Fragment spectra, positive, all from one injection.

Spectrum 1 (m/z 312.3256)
    312.3256 Th / 100 = C20H42NO+ precursor
    57.0706 Th / 33 = C4H9+
    116.1072 Th / 31 = C6H14NO+
    71.0864 Th / 23 = C5H11+
    85.1016 Th / 13 = C6H13+
    60.0450 Th / 13 = C2H6NO+
    223.2044 Th / 10
    102.0913 Th / 8 = C5H12NO+
    130.0648 Th / 6
    83.0859 Th / 6 = C6H11+
    303.3209 Th / 5
    54.0780 Th / 5
    130.1230 Th / 5 = C7H16NO+
Which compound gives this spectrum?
Ion C20H42NO+, likely [M+H]+ of C20H41NO; structure open. (p = 0.94). RT 6.1 min.
Possible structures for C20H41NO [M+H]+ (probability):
3,7,11,15-tetramethylhexadecanamide, CC(C)CCCC(C)CCCC(C)CCCC(C)CC(N)=O: 0.18
not listed: 0.82

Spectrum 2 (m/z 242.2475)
    242.2469 Th / 100 = C15H32NO+ precursor
    69.0704 Th / 29 = C5H9+
    57.0706 Th / 27 = C4H9+
    83.0860 Th / 20 = C6H11+
    71.0861 Th / 20 = C5H11+
    70.0656 Th / 17 = C4H8N+
    55.0549 Th / 17 = C4H7+
    84.0810 Th / 17 = C5H10N+
    97.1013 Th / 12 = C7H13+
    85.1013 Th / 9 = C6H13+
    60.0450 Th / 5 = C2H6NO+
    77.0564 Th / 4
    144.9476 Th / 4
Annotation?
Ion C15H32NO+, likely [M+H]+ of C15H31NO; structure open. (p = 0.91). RT 6.1 min.

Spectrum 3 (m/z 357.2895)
    357.2894 Th / 100 = C23H37N2O+ precursor
    161.0708 Th / 18 = C9H9N2O+
    339.2790 Th / 17 = C23H35N2+ loss of H2O
    133.0760 Th / 14 = C8H9N2+
    329.2947 Th / 7 = C22H37N2+ loss of CO
    160.0629 Th / 7 = C9H8N2O+•
    130.0649 Th / 4 = C9H8N+
    145.0761 Th / 4 = C9H9N2+
    106.0654 Th / 3 = C7H8N+
    157.0757 Th / 3 = C10H9N2+
    57.0705 Th / 3 = C4H9+
    132.0678 Th / 3 = C8H8N2+•
    172.0993 Th / 3 = C11H12N2+•
    144.0806 Th / 2 = C10H10N+
    71.0858 Th / 1 = C5H11+
    171.0916 Th / 1 = C11H11N2+
    95.0855 Th / 1 = C7H11+
    147.0916 Th / 1 = C9H11N2+
    134.0600 Th / 1 = C8H8NO+
    303.3192 Th / 1
    339.2323 Th / 1
    284.2945 Th / 1
    69.0704 Th / 1 = C5H9+
    118.0650 Th / 1
    159.0915 Th / 1
    144.0684 Th / 1
    74.0605 Th / 1
    85.1011 Th / 1
Which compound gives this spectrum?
Tentative composition C23H37N2O+. (p = 0.67). RT 6.1 min.

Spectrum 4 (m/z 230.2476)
    57.0705 Th / 100 = C4H9+
    71.0861 Th / 70 = C5H11+
    230.2476 Th / 65 = C14H32NO+ precursor
    85.1016 Th / 37 = C6H13+
    69.0704 Th / 3
    55.0549 Th / 2
Annotation?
Composition C14H32NO+; not identified further. (p = 1.00). RT 6.1 min.

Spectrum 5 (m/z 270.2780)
    270.2791 Th / 100 = C17H36NO+ precursor
    71.0860 Th / 26 = C5H11+
    57.0705 Th / 24 = C4H9+
    158.1541 Th / 22 = C9H20NO+
    69.0705 Th / 9 = C5H9+
    60.0451 Th / 7 = C2H6NO+
    85.1019 Th / 4 = C6H13+
    55.0548 Th / 4 = C4H7+
    224.9454 Th / 3
    248.0482 Th / 3
What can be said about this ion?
Ion C17H36NO+, likely [M+H]+ of C17H35NO; structure open. (p = 0.94). RT 6.2 min.
Possible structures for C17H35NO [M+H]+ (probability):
N,N-bis(2-ethylhexyl)formamide, CCCCC(CC)CN(C=O)CC(CC)CCCC: 0.28
N,N-dioctylformamide, CCCCCCCCN(C=O)CCCCCCCC: 0.06
N-octylnonanamide, CCCCCCCCNC(=O)CCCCCCCC: 0.04
not listed: 0.62

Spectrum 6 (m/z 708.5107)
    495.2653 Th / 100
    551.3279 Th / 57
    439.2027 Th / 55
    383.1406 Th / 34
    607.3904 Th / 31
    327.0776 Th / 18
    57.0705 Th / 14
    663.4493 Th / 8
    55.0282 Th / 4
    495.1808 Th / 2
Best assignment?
Not annotated. RT 6.2 min.

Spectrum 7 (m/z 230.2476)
    57.0705 Th / 100 = C4H9+
    230.2475 Th / 70 = C14H32NO+ precursor
    71.0861 Th / 68 = C5H11+
    85.1016 Th / 35 = C6H13+
    69.0704 Th / 3
    83.0859 Th / 2
    148.0867 Th / 2
    55.0549 Th / 2
    53.0027 Th / 2
Identity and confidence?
Composition C14H32NO+; not identified further. (p = 1.00). RT 6.2 min.

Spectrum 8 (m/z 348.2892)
    91.0546 Th / 100 = C7H7+
    120.0807 Th / 97 = C8H10N+
    148.0756 Th / 87 = C9H10NO+
    57.0705 Th / 35 = C4H9+
    134.0601 Th / 35 = C8H8NO+
    106.0655 Th / 33 = C7H8N+
    119.0492 Th / 32 = C8H7O+
    131.0729 Th / 30 = C9H9N+•
    330.2786 Th / 25 = C22H36NO+ loss of H2O
    71.0859 Th / 24 = C5H11+
    103.0543 Th / 21 = C8H7+
    302.2837 Th / 20 = C21H36N+ loss of CH2O2
    348.2889 Th / 13 = C22H38NO2+ precursor
    303.3354 Th / 11
    85.1018 Th / 11 = C6H13+
    79.0548 Th / 10 = C6H7+
    121.0649 Th / 9 = C8H9O+
    130.0655 Th / 8 = C9H8N+
    105.0338 Th / 6 = C7H5O+
    107.0492 Th / 6 = C7H7O+
    110.9913 Th / 4
    72.0445 Th / 4 = C3H6NO+
Best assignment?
Composition C22H38NO2+; not identified further. (p = 1.00). RT 6.3 min.

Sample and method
Source: Pseudomonas donghuensis
MS platform: Q Exactive HF
Study design: Non-targeted metabolomics compares Pseudomonas donghuensis SVBP6 wild type with a mutant strain, sampled at different growth phases, to find a fungistatic metabolite. Medium-only controls and blanks are included.
Sample metadata: genotype: wild type; strain: SVBP6
Project: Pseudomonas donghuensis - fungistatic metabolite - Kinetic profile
